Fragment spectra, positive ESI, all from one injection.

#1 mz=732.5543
Very strong [>50%]: m/z 591.5383 [C38H71O4+] 592.5356
Medium [5-20%]: m/z 96.0911 109.1002 [C8H13+] 121.0983 177.1159 [C11H15NO+•] 185.1383 237.2277 249.1769 264.2750 293.2243 298.1668 [C16H27O3P+•] 306.1240 [C16H21NO3P+] 322.3061 353.2931 361.2393 367.2827 [C22H39O4+] 383.2787 [C22H39O5+] 391.3125 431.2084 593.5544 604.3942 [C31H59NO8P+]
Interpretation: PE 35:1, C40H78NO8P, [M+H]+; phosphatidylethanolamine by its class-specific fragments. Retention time: 691 s.

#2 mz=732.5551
Very strong [>50%]: m/z 184.0742 591.5358 [C38H71O4+]
Strong [20-50%]: m/z 177.1096 589.5213 [C38H69O4+] 592.5380 [C34H75NO4P+]
Medium [5-20%]: m/z 95.0847 [C7H11+] 115.0765 225.1932 255.2887 258.0209 282.3165 [C19H40N+] 359.1985 361.2772 [C26H35N+•] 377.2982 405.2979 421.2897 431.2251 437.3142 [C25H43NO5+•] 494.3205 [C24H49NO7P+] 591.6270 593.5368 732.5493 [precursor]
Interpretation: Composition C40H79NO8P+; not identified further. Likely class: Glycerophospholipids. Retention time: 534 s.

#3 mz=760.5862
Very strong [>50%]: m/z 184.0744
Medium [5-20%]: m/z 111.1151 121.0983 124.9988 [C2H6O4P+] 155.0167 185.0792 208.0610 [C10H10NO4+] 222.8843 237.1236 [C10H22O4P+] 322.1492 343.9664 353.2147 366.3082 385.2922 [C22H41O5+] 390.2791 393.3191 455.1886 576.4071 617.5582 625.1227 720.5368 743.5707
Interpretation: Lipid: PC 34:1 (C42H82NO8P, [M+H]+). Only the total of carbons and double bonds is known. Retention time: 494 s.

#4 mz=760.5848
Very strong [>50%]: m/z 184.0732 [C5H15NO4P+]
Medium [5-20%]: m/z 123.1146 185.0780 189.0506 [C4H14O6P+] 201.1124 [C10H17O4+] 204.0632 [C4H15NO6P+] 250.0655 293.2071 294.1677 [C16H24NO4+] 331.1372 339.2599 342.2173 [C18H33NO3P+] 357.2455 420.3147 421.2632 429.3526 461.2302 567.2092 591.5373 661.6249 667.2785 760.5842 [precursor]
Interpretation: [M+H]+ of PC 34:1, C42H82NO8P (rule-based lipid annotation). Retention time: 525 s.

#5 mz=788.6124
Very strong [>50%]: m/z 184.0738 [C5H15NO4P+]
Strong [20-50%]: m/z 185.0817 [C9H13O4+]
Medium [5-20%]: m/z 200.8639 205.0066 261.1297 265.2542 [C18H33O+] 321.0609 365.2274 385.2676 390.3015 [C24H40NO3+] 403.3161 404.3148 [C25H42NO3+] 424.8494 435.3115 442.3402 [C25H49NO3P+] 453.5559 493.4707 507.4376 [C32H59O4+] 522.6077 605.5479 [C39H73O4+] 653.3329 788.6230 [precursor]
Interpretation: Fragments are those of a phosphatidylcholine. Mass fits PC 36:1, C44H86NO8P, as [M+H]+. Retention time: 558 s.

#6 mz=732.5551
Very strong [>50%]: m/z 591.5369 [C38H71O4+]
Strong [20-50%]: m/z 184.0746 [C12H10NO+] 592.5393
Medium [5-20%]: m/z 121.1034 135.1185 239.2349 [C16H31O+] 282.2765 [C18H36NO+] 313.2764 353.3061 [C22H41O3+] 391.3286 589.5197 [C38H69O4+] 590.5169 593.5444
Weak [<5%]: m/z 85.1063 95.0835 111.1173 165.1715 194.1105 279.2705 347.3001 359.2568 [C23H35O3+] 592.2528
Interpretation: Composition C40H79NO8P+; not identified further. Likely class: Glycerophospholipids. Retention time: 566 s.

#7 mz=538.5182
Very strong [>50%]: m/z 264.2682 [C18H34N+]
Strong [20-50%]: m/z 265.2725 282.2783 [C18H36NO+]
Medium [5-20%]: m/z 107.0870 149.1322 [C11H17+] 175.1132 205.1063 209.0827 221.9558 251.1285 252.2683 [C17H34N+] 263.3315 266.2708 267.0963 267.2327 [C17H31O2+] 285.1079 331.3029 347.2839 357.0569 471.3849 511.1834 536.5777
Interpretation: Cer 18:1;O2/16:0, C34H67NO3, [M+H]+; ceramide by its class-specific fragments. Retention time: 506 s.

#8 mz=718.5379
Very strong [>50%]: m/z 184.0726 [C5H15NO4P+] 577.5179 [C37H69O4+] 578.5253 [C33H73NO4P+]
Strong [20-50%]: m/z 407.2842
Medium [5-20%]: m/z 107.0894 109.1024 153.1342 166.0898 205.2465 254.0928 [C12H17NO3P+] 307.1997 333.2098 [C23H27NO+•] 342.2177 [C18H33NO3P+] 357.2535 [C20H38O3P+] 375.2938 [C27H37N+•] 389.3110 405.2952 416.2702 525.3032 579.5240 580.5243 692.4256
Interpretation: Composition C39H77NO8P+; not identified further. Likely class: Glycerophospholipids. Retention time: 535 s.

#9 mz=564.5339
Very strong [>50%]: m/z 264.2699 [C18H34N+]
Strong [20-50%]: m/z 252.2689 [C17H34N+] 265.2737 282.2816
Medium [5-20%]: m/z 81.0658 87.0443 [C4H7O2+] 113.0891 165.1200 181.1059 190.0987 201.0981 212.2418 239.2185 262.2523 [C18H32N+] 264.3050 266.1553 307.2096 340.2452 424.2643 517.5179 547.5186 561.5012
Interpretation: Level 3: Cer 18:1;O2/18:1 | C36H69NO3 | [M+H]+. Double-bond positions are not determined. Retention time: 564 s.

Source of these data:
Organism or sample type: Pseudomonas aeruginosa
Acquired on: maXis
Study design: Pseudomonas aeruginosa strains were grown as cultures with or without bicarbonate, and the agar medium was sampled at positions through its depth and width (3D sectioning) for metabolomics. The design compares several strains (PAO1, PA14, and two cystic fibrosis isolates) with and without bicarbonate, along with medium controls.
Strain: PAO1
Treatment: no bicarbonate (control)
Study: Bicarbonate and Pseudomonas 3D
Accession: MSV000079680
